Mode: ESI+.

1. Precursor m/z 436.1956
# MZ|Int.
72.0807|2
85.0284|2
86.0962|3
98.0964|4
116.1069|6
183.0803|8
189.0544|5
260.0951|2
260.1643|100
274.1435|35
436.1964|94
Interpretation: The ion is C22H30NO8+. tR 10.5 min.
Assigned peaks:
116.1069: C6H14NO+
183.0803: C13H11O+
189.0544: C11H9O3+
260.1643: C16H22NO2+
274.1435: C16H20NO3+
436.1964: C22H30NO8+ precursor

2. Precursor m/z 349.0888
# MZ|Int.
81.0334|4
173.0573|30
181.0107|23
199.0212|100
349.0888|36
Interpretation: C15H18NaO8+; most likely C15H18O8 as [M+Na]+. No structure assigned. tR 10.5 min.
Assigned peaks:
81.0334: C5H5O+
173.0573: C9H10NaO2+
181.0107: C6H6NaO5+
199.0212: C6H8NaO6+
349.0888: C15H18NaO8+ precursor

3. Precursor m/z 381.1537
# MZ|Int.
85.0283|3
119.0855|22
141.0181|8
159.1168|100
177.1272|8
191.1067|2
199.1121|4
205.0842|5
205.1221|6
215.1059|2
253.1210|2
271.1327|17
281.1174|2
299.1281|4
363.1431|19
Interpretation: The ion is C19H25O8+. tR 10.5 min.
Assigned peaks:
119.0855: C9H11+
141.0181: C6H5O4+
159.1168: C12H15+
177.1272: C12H17O+
199.1121: C14H15O+
205.1221: C13H17O2+
271.1327: C17H19O3+
363.1431: C19H23O7+ (H2O lost)

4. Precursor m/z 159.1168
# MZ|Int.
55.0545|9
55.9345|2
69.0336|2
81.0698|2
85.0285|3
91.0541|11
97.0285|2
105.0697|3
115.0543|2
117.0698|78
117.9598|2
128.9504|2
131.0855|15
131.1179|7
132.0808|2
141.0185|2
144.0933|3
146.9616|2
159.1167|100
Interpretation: The ion is C12H15+. Possibly formed in the source. tR 10.5 min.
Assigned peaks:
55.0545: C4H7+
91.0541: C7H7+ (C5H8 lost)
105.0697: C8H9+ (C4H6 lost)
117.0698: C9H9+ (C3H6 lost)
131.0855: C10H11+ (C2H4 lost)
159.1167: C12H15+ precursor

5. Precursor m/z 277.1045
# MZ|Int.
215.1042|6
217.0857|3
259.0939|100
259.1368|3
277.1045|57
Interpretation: C13H18NaO5+; most likely C13H18O5 as [M+Na]+. No structure assigned. tR 10.6 min.
Assigned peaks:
215.1042: C12H16NaO2+ (CH2O3 lost)
259.0939: C13H16NaO4+ (H2O lost)
277.1045: C13H18NaO5+ precursor

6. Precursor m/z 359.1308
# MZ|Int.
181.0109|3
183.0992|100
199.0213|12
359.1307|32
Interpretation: C14H24NaO9+; most likely C14H24O9 as [M+Na]+. No structure assigned. tR 10.6 min.
Assigned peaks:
183.0992: C8H16NaO3+
199.0213: C6H8NaO6+
359.1307: C14H24NaO9+ precursor

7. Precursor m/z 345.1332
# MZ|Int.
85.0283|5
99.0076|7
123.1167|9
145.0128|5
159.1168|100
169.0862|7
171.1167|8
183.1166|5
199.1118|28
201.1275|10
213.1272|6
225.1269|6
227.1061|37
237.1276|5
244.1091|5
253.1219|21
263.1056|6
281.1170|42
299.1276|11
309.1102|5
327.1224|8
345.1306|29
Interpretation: The ion is C19H21O6+. tR 10.6 min.
Assigned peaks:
85.0283: C4H5O2+
99.0076: C4H3O3+
123.1167: C9H15+
145.0128: C5H5O5+
159.1168: C12H15+
169.0862: C9H13O3+
171.1167: C13H15+
183.1166: C14H15+
199.1118: C14H15O+
201.1275: C14H17O+
213.1272: C15H17O+
225.1269: C16H17O+
227.1061: C15H15O2+
237.1276: C17H17O+
253.1219: C17H17O2+ (C2H4O4 lost)
263.1056: C18H15O2+ (CH6O4 lost)
281.1170: C18H17O3+ (CH2O2 + H2O lost)
299.1276: C18H19O4+ (CH2O2 lost)
327.1224: C19H19O5+ (H2O lost)
345.1306: C19H21O6+ precursor

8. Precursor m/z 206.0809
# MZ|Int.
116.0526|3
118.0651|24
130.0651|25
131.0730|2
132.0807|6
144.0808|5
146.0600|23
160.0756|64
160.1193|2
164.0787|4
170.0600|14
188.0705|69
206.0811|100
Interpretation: Putatively Indolelactic acid (C11H11NO3, [M+H]+): O=C(O)C(O)Cc1c[nH]c2ccccc12. tR 10.6 min.
Assigned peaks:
118.0651: C8H8N+ from *c1c[nH]c2ccccc12
130.0651: C9H8N+ indolylmethyl (quinolinium)
132.0807: C9H10N+ from *Cc1c[nH]c2ccccc12
144.0808: C10H10N+ (CH2O3 lost)
146.0600: C9H8NO+ (C2H4O2 lost)
160.0756: C10H10NO+ (CH2O2 lost)
170.0600: C11H8NO+ (2 H2O lost)
188.0705: C11H10NO2+ (H2O lost)
206.0811: C11H12NO3+ precursor

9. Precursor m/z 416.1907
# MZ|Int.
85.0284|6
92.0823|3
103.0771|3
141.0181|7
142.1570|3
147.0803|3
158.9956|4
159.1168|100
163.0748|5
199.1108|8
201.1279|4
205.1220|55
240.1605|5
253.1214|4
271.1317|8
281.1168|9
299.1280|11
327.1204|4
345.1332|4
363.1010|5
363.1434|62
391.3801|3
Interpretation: C19H30NO9+; most likely C19H26O9 as [M+NH4]+. No structure assigned. tR 10.6 min.
Assigned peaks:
85.0284: C4H5O2+
141.0181: C6H5O4+
159.1168: C12H15+
163.0748: C10H11O2+
199.1108: C14H15O+
201.1279: C14H17O+
205.1220: C13H17O2+
281.1168: C18H17O3+
299.1280: C18H19O4+
345.1332: C19H21O6+ (H9NO3 lost)
363.1434: C19H23O7+ (2 H2O + NH3 lost)

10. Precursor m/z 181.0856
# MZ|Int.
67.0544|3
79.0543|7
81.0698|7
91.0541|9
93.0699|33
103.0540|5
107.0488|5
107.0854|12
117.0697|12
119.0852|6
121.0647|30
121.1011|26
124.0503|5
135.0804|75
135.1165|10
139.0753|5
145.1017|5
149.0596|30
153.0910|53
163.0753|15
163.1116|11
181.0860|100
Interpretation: The ion is C10H13O3+. tR 10.6 min.
Assigned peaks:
67.0544: C5H7+
79.0543: C6H7+
81.0698: C6H9+
91.0541: C7H7+ (C3H6O3 lost)
93.0699: C7H9+ (C3H4O3 lost)
103.0540: C8H7+ (C2H6O3 lost)
107.0488: C7H7O+ (C3H6O2 lost)
107.0854: C8H11+ (C2H2O3 lost)
117.0697: C9H9+ (CH2O2 + H2O lost)
119.0852: C9H11+ (CH2O3 lost)
121.0647: C8H9O+ (C2H4O2 lost)
135.0804: C9H11O+ (CH2O2 lost)
139.0753: C8H11O2+ (C2H2O lost)
149.0596: C9H9O2+ (CH4O lost)
153.0910: C9H13O2+ (CO lost)
163.0753: C10H11O2+ (H2O lost)
181.0860: C10H13O3+ precursor

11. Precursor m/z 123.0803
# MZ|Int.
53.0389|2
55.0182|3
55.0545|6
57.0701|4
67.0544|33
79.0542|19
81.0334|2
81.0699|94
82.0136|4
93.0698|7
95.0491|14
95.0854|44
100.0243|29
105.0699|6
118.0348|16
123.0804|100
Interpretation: The ion is C8H11O+. Possibly formed in the source. tR 10.6 min.
Assigned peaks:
55.0545: C4H7+ (C4H4O lost)
67.0544: C5H7+ (C3H4O lost)
79.0542: C6H7+ (C2H4O lost)
81.0699: C6H9+ (C2H2O lost)
93.0698: C7H9+ (CH2O lost)
95.0491: C6H7O+ (C2H4 lost)
95.0854: C7H11+ (CO lost)
105.0699: C8H9+ (H2O lost)
123.0804: C8H11O+ precursor

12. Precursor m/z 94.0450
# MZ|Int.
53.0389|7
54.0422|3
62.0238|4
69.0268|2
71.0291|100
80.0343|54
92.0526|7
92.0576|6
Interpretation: No annotation. tR 10.6 min.

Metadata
Organism or sample type: Homo sapiens
Preparation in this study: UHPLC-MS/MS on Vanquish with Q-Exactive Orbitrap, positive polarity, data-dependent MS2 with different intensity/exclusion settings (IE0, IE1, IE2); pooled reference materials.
Treatment: smokers
Material: urine
Method: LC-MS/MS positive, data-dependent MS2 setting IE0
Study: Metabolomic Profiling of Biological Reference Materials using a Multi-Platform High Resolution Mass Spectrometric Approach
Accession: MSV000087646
